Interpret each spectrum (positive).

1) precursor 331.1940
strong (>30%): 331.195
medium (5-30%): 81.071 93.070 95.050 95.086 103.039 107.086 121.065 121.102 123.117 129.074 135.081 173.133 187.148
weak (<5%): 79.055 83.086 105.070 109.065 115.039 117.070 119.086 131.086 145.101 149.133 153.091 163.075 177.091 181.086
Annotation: Level 4: C17H30O4S | [M+H]+. Observed at 5.4 min.
Peaks: m/z 79.055 C6H7+; m/z 81.071 C6H9+; m/z 83.086 C6H11+; m/z 93.070 C7H9+; m/z 95.050 C6H7O+; m/z 95.086 C7H11+; m/z 103.039 C4H7O3+; m/z 105.070 C8H9+; m/z 107.086 C8H11+; m/z 109.065 C7H9O+; m/z 115.039 C5H7O3+; m/z 117.070 C9H9+; m/z 119.086 C9H11+; m/z 121.065 C8H9O+; m/z 121.102 C9H13+; m/z 123.117 C9H15+; m/z 129.074 C7H13S+; m/z 131.086 C10H11+; m/z 135.081 C9H11O+; m/z 149.133 C11H17+; m/z 153.091 C9H13O2+; m/z 163.075 C10H11O2+; m/z 173.133 C13H17+; m/z 177.091 C11H13O2+; m/z 181.086 C10H13O3+; m/z 187.148 C14H19+; m/z 331.195 precursor

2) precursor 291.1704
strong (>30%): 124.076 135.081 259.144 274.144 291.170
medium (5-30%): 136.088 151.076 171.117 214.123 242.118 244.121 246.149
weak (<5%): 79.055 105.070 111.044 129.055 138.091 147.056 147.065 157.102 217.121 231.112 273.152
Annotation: Ion formula probably C16H23N2O3+. Observed at 5.4 min.
Peaks: m/z 105.070 C8H9+; m/z 124.076 C7H10NO+; m/z 135.081 C9H11O+; m/z 136.088 C9H12O+•; m/z 138.091 C8H12NO+; m/z 151.076 C9H11O2+; m/z 171.117 C13H15+; m/z 214.123 C14H16NO+ (loss of C2H7NO2); m/z 242.118 C15H16NO2+ (loss of CH7NO); m/z 244.121 C14H16N2O2+•; m/z 246.149 C15H20NO2+ (loss of CH3NO); m/z 259.144 C15H19N2O2+ (loss of CH4O); m/z 274.144 C16H20NO3+ (loss of NH3); m/z 291.170 precursor

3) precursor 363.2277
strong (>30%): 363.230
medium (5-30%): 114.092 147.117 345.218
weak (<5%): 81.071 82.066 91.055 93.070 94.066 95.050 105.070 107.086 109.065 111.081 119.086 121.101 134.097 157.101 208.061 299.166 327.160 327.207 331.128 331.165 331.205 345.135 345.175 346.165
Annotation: Ion formula probably C20H31N2O4+. Observed at 5.5 min.
Peaks: m/z 81.071 C6H9+; m/z 82.066 C5H8N+; m/z 91.055 C7H7+; m/z 93.070 C7H9+; m/z 94.066 C6H8N+; m/z 95.050 C6H7O+; m/z 105.070 C8H9+; m/z 107.086 C8H11+; m/z 109.065 C7H9O+; m/z 111.081 C7H11O+; m/z 114.092 C6H12NO+; m/z 119.086 C9H11+; m/z 121.101 C9H13+; m/z 134.097 C9H12N+; m/z 147.117 C11H15+; m/z 157.101 C12H13+; m/z 208.061 C10H10NO4+; m/z 299.166 C19H23O3+ (loss of CH8N2O); m/z 345.218 C20H29N2O3+ (loss of H2O); m/z 363.230 precursor

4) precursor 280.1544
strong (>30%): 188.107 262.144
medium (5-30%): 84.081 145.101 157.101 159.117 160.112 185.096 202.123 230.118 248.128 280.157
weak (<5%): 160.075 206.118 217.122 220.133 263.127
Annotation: Composition C15H22NO4+; not identified further. Observed at 5.6 min.
Peaks: m/z 84.081 C5H10N+; m/z 157.101 C12H13+; m/z 159.117 C12H15+; m/z 160.112 C11H14N+; m/z 185.096 C13H13O+ (loss of C2H9NO3); m/z 188.107 C12H14NO+ (loss of C3H8O3); m/z 202.123 C13H16NO+ (loss of C2H6O3); m/z 206.118 C12H16NO2+ (loss of C3H6O2); m/z 230.118 C14H16NO2+ (loss of CH6O2); m/z 248.128 C14H18NO3+ (loss of CH4O); m/z 262.144 C15H20NO3+ (loss of H2O); m/z 280.157 precursor

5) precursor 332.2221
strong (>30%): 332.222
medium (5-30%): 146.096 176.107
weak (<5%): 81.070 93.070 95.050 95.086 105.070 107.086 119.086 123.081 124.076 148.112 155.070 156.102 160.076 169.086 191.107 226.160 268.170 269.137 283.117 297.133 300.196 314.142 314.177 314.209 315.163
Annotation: Composition C20H30NO3+; not identified further. Observed at 5.6 min.
Peaks: m/z 81.070 C6H9+; m/z 93.070 C7H9+; m/z 95.050 C6H7O+; m/z 95.086 C7H11+; m/z 105.070 C8H9+; m/z 107.086 C8H11+; m/z 119.086 C9H11+; m/z 123.081 C8H11O+; m/z 124.076 C7H10NO+; m/z 146.096 C10H12N+; m/z 148.112 C10H14N+; m/z 155.070 C8H11O3+; m/z 156.102 C8H14NO2+; m/z 160.076 C10H10NO+; m/z 169.086 C9H13O3+; m/z 176.107 C11H14NO+; m/z 191.107 C12H15O2+; m/z 226.160 C16H20N+; m/z 268.170 C18H22NO+ (loss of C2H8O2); m/z 300.196 C19H26NO2+ (loss of CH4O); m/z 332.222 precursor

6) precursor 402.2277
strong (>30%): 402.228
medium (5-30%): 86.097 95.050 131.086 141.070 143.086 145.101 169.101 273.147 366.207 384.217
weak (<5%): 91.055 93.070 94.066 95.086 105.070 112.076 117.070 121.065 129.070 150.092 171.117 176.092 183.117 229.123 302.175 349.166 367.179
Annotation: Composition C23H32NO5+; not identified further. Observed at 5.6 min.
Peaks: m/z 86.097 C5H12N+; m/z 91.055 C7H7+; m/z 93.070 C7H9+; m/z 94.066 C6H8N+; m/z 95.050 C6H7O+; m/z 95.086 C7H11+; m/z 105.070 C8H9+; m/z 112.076 C6H10NO+; m/z 117.070 C9H9+; m/z 121.065 C8H9O+; m/z 129.070 C10H9+; m/z 131.086 C10H11+; m/z 141.070 C11H9+; m/z 143.086 C11H11+; m/z 150.092 C9H12NO+; m/z 169.101 C13H13+; m/z 171.117 C13H15+; m/z 176.092 C7H14NO4+; m/z 183.117 C14H15+; m/z 229.123 C15H17O2+; m/z 366.207 C23H28NO3+ (loss of 2 H2O); m/z 384.217 C23H30NO4+ (loss of H2O); m/z 402.228 precursor

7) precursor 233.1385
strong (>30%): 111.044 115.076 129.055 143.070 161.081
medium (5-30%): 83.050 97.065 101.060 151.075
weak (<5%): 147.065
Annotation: C11H21O5+; most likely C11H20O5 as [M+H]+. No structure assigned. Observed at 5.6 min.
Peaks: m/z 83.050 C5H7O+; m/z 97.065 C6H9O+; m/z 101.060 C5H9O2+; m/z 111.044 C6H7O2+; m/z 115.076 C6H11O2+; m/z 129.055 C6H9O3+; m/z 143.070 C7H11O3+ (loss of C4H10O2); m/z 147.065 C6H11O4+ (loss of C5H10O); m/z 151.075 C9H11O2+ (loss of C2H10O3); m/z 161.081 C7H13O4+ (loss of C4H8O)
Ranked candidates for C11H20O5 [M+H]+: 0.26 6-O-(4-hydroxybutyl) 1-O-methyl hexanedioate, COC(=O)CCCCC(=O)OCCCCO; 0.16 7-(4-hydroxybutoxy)-7-oxoheptanoic acid, O=C(O)CCCCCC(=O)OCCCCO; 0.03 neopentyl glycol adipate, CC(C)(CO)COC(=O)CCCCC(=O)O; 0.55 none of these

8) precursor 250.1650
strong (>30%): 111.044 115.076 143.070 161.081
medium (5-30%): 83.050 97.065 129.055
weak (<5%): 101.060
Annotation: C11H24NO5+; most likely C11H20O5 as [M+NH4]+. No structure assigned. Observed at 5.6 min.
Peaks: m/z 83.050 C5H7O+; m/z 97.065 C6H9O+; m/z 111.044 C6H7O2+; m/z 115.076 C6H11O2+; m/z 129.055 C6H9O3+; m/z 161.081 C7H13O4+ (loss of C4H11NO)
Ranked candidates for C11H20O5 [M+NH4]+: 0.11 7-(4-hydroxybutoxy)-7-oxoheptanoic acid, O=C(O)CCCCCC(=O)OCCCCO; 0.08 6-O-(4-hydroxybutyl) 1-O-methyl hexanedioate, COC(=O)CCCCC(=O)OCCCCO; 0.81 none of these

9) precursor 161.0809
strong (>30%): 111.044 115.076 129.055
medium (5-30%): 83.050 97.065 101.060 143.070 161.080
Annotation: Composition C7H13O4+; not identified further. Possibly formed in the source. Observed at 5.6 min.
Peaks: m/z 83.050 C5H7O+ (loss of C2H6O3); m/z 97.065 C6H9O+ (loss of CH2O2 + H2O); m/z 101.060 C5H9O2+ (loss of C2H4O2); m/z 111.044 C6H7O2+ (loss of CH6O2); m/z 115.076 C6H11O2+ (loss of CH2O2); m/z 129.055 C6H9O3+ (loss of CH4O); m/z 143.070 C7H11O3+ (loss of H2O); m/z 161.080 precursor

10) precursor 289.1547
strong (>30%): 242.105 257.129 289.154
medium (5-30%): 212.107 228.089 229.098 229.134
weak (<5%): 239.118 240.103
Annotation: C16H21N2O3+; most likely C16H20N2O3 as [M+H]+. No structure assigned. Observed at 5.7 min.
Peaks: m/z 212.107 C14H14NO+ (loss of C2H7NO2); m/z 228.089 C13H12N2O2+•; m/z 229.098 C13H13N2O2+ (loss of C3H8O); m/z 229.134 C14H17N2O+ (loss of C2H4O2); m/z 242.105 C14H14N2O2+•; m/z 257.129 C15H17N2O2+ (loss of CH4O); m/z 289.154 precursor

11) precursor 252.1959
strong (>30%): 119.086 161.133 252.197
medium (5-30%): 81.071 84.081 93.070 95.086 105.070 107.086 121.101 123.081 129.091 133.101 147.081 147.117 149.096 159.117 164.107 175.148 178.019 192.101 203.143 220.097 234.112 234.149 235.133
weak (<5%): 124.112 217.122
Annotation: Composition C15H26NO2+; not identified further. Observed at 5.7 min.
Peaks: m/z 81.071 C6H9+; m/z 84.081 C5H10N+; m/z 93.070 C7H9+; m/z 95.086 C7H11+; m/z 105.070 C8H9+; m/z 107.086 C8H11+; m/z 119.086 C9H11+; m/z 121.101 C9H13+; m/z 123.081 C8H11O+; m/z 124.112 C8H14N+; m/z 129.091 C7H13O2+; m/z 147.117 C11H15+; m/z 149.096 C10H13O+; m/z 159.117 C12H15+ (loss of C3H11NO2); m/z 161.133 C12H17+ (loss of C3H9NO2); m/z 164.107 C10H14NO+ (loss of C5H12O); m/z 175.148 C13H19+ (loss of C2H7NO2); m/z 203.143 C14H19O+ (loss of CH7NO); m/z 252.197 precursor

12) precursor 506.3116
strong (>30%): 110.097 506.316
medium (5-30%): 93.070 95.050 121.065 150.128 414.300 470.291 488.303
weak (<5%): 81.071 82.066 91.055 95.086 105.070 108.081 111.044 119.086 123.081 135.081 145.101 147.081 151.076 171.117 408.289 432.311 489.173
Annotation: Ion formula probably C28H44NO7+. Observed at 5.8 min.
Peaks: m/z 81.071 C6H9+; m/z 91.055 C7H7+; m/z 93.070 C7H9+; m/z 95.050 C6H7O+; m/z 95.086 C7H11+; m/z 110.097 C7H12N+; m/z 121.065 C8H9O+; m/z 123.081 C8H11O+; m/z 135.081 C9H11O+; m/z 150.128 C10H16N+; m/z 151.076 C9H11O2+; m/z 470.291 C28H40NO5+ (loss of 2 H2O); m/z 488.303 C28H42NO6+ (loss of H2O); m/z 506.316 precursor

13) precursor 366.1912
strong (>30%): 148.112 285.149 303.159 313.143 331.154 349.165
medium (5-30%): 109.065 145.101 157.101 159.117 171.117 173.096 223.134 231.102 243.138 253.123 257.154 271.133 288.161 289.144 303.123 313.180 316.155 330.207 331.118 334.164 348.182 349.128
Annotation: Not annotated. Observed at 5.8 min.

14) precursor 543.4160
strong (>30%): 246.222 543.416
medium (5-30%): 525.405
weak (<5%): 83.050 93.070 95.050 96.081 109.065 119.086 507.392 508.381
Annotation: Composition C33H55N2O4+; not identified further. Observed at 5.8 min.
Peaks: m/z 93.070 C7H9+; m/z 96.081 C6H10N+; m/z 246.222 C17H28N+; m/z 508.381 C33H50NO3+ (loss of H2O + NH3); m/z 543.416 precursor

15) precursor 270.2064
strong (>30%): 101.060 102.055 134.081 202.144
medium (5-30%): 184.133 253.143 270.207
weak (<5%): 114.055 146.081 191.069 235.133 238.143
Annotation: Composition C15H28NO3+; not identified further. Observed at 5.9 min.
Peaks: m/z 101.060 C5H9O2+; m/z 102.055 C4H8NO2+; m/z 134.081 C5H12NO3+; m/z 146.081 C6H12NO3+; m/z 184.133 C10H18NO2+ (loss of C5H10O); m/z 202.144 C10H20NO3+ (loss of C5H8); m/z 270.207 precursor

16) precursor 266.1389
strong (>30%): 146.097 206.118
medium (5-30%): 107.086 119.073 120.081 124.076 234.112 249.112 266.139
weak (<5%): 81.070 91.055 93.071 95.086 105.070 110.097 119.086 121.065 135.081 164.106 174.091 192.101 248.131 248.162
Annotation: Composition C14H20NO4+; not identified further. Observed at 5.9 min.
Peaks: m/z 95.086 C7H11+; m/z 105.070 C8H9+; m/z 107.086 C8H11+; m/z 120.081 C8H10N+; m/z 124.076 C7H10NO+; m/z 135.081 C9H11O+; m/z 146.097 C10H12N+; m/z 206.118 C12H16NO2+ (loss of C2H4O2); m/z 234.112 C13H16NO3+ (loss of CH4O); m/z 266.139 precursor

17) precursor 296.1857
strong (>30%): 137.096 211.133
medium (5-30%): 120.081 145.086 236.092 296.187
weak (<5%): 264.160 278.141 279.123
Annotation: Composition C16H26NO4+; not identified further. Observed at 5.9 min.
Peaks: m/z 137.096 C9H13O+; m/z 211.133 C12H19O3+ (loss of C4H7NO); m/z 296.187 precursor

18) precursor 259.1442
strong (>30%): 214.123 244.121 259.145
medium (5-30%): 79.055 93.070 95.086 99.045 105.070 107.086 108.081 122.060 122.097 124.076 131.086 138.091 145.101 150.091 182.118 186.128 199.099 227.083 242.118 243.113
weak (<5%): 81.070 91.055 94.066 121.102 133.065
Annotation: C15H19N2O2+; most likely C15H18N2O2 as [M+H]+. No structure assigned. Observed at 5.9 min.
Peaks: m/z 79.055 C6H7+; m/z 81.070 C6H9+; m/z 91.055 C7H7+; m/z 93.070 C7H9+; m/z 94.066 C6H8N+; m/z 95.086 C7H11+; m/z 99.045 C5H7O2+; m/z 105.070 C8H9+; m/z 107.086 C8H11+; m/z 108.081 C7H10N+; m/z 121.102 C9H13+; m/z 122.060 C7H8NO+; m/z 122.097 C8H12N+; m/z 124.076 C7H10NO+; m/z 131.086 C10H11+; m/z 133.065 C9H9O+; m/z 138.091 C8H12NO+; m/z 150.091 C9H12NO+; m/z 182.118 C10H16NO2+ (loss of C5H3N); m/z 186.128 C13H16N+ (loss of C2H3NO2); m/z 214.123 C14H16NO+ (loss of CH3NO); m/z 242.118 C15H16NO2+ (loss of NH3); m/z 243.113 C14H15N2O2+ (loss of CH4); m/z 244.121 C14H16N2O2+•; m/z 259.145 precursor

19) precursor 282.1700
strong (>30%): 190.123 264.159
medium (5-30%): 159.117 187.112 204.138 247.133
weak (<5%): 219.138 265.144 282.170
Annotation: C15H24NO4+; most likely C15H23NO4 as [M+H]+. No structure assigned. Observed at 5.9 min.
Peaks: m/z 159.117 C12H15+; m/z 187.112 C13H15O+ (loss of C2H9NO3); m/z 190.123 C12H16NO+ (loss of C3H8O3); m/z 204.138 C13H18NO+ (loss of C2H6O3); m/z 247.133 C15H19O3+ (loss of H2O + NH3); m/z 264.159 C15H22NO3+ (loss of H2O); m/z 265.144 C15H21O4+ (loss of NH3); m/z 282.170 precursor

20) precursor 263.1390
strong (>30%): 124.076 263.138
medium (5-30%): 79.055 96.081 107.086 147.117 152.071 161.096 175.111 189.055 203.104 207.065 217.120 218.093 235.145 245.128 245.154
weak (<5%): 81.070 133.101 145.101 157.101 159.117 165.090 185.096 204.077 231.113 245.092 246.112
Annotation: Unknown. Observed at 6.0 min.

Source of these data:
Source given for the study: environmental samples
MS platform: Q Exactive
Material: seawater dissolved organic matter
Setting: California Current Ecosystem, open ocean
Extract: solid-phase extraction, PPL cartridge
Data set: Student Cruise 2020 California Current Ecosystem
Keywords: DOM, Ocean, CCE
